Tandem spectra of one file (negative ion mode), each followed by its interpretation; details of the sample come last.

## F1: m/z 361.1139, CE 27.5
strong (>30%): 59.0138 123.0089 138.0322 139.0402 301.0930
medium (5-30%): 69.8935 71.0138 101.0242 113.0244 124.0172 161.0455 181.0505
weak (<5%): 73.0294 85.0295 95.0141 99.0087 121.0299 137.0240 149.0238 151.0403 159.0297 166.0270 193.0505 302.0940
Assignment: C15H21O10-; most likely C13H18O8 as [M+CH3COO]-. No structure assigned. Class: Organooxygen compounds. Estimated probability 0.99.

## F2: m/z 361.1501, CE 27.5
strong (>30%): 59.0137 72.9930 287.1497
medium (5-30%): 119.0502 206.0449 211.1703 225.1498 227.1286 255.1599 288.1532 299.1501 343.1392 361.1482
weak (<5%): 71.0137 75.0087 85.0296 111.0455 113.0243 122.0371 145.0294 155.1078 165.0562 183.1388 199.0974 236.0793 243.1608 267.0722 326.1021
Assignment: Fragments: 287.1497 C14H23O6-, 59.0137 C2H3O2-. The ion is C16H25O9-. Estimated probability 0.99.

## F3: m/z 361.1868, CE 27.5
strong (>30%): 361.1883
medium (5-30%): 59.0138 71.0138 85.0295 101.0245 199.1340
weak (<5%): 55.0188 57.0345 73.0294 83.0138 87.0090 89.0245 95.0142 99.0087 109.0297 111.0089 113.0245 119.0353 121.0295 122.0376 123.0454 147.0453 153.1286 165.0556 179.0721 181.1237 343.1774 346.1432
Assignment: Fragment formulas: 199.1340 C11H19O3-, 101.0245 C4H5O3-, 71.0138 C3H3O2-, 59.0138 C2H3O2-. C17H29O8-; most likely C17H30O8 as [M-H]-. No structure assigned. Estimated probability 0.98.

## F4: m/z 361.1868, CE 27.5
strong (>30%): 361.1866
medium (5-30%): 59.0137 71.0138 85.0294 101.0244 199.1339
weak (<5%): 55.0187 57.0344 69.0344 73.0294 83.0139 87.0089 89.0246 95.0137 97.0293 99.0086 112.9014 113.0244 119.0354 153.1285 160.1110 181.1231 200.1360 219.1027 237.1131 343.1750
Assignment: Main product ions: 199.1339 C11H19O3-, 71.0138 C3H3O2-, 59.0137 C2H3O2-. C17H29O8-; most likely C17H30O8 as [M-H]-. No structure assigned. Estimated probability 0.99.

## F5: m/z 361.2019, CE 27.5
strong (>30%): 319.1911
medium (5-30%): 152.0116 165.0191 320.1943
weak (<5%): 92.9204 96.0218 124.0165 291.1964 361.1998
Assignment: Assigned ions: 319.1911 C19H27O4-, 291.1964 C18H27O3-, 165.0191 C8H5O4-. C21H29O5-; most likely C21H30O5 as [M-H]-. No structure assigned. Estimated probability 0.99.
Possible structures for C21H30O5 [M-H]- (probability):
  CCCCC=CCCCCCCCC1=C(O)C(=O)C=C(OC(C)=O)C1=O (in silico), p=0.08
  [2-acetyl-3-[(Z)-dec-5-enoxy]-5-methoxyphenyl] acetate, CCCCC=CCCCCOc1cc(OC)cc(OC(C)=O)c1C(C)=O, p=0.05
  CCCCC=CCCCCCCCC1=C(OC(C)=O)C(=O)C=C(O)C1=O (in silico), p=0.04
  CC=CCCCCCCCCCC1=C(O)C(=O)C(C)=C(OC(C)=O)C1=O (in silico), p=0.03
  not listed, p=0.80

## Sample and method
Organism listed for the study: Ardisia japonica
Acquired on: Q Exactive
Dataset: Reference metabolome of Ardisia japonica, several tissues, redundant spectra removed
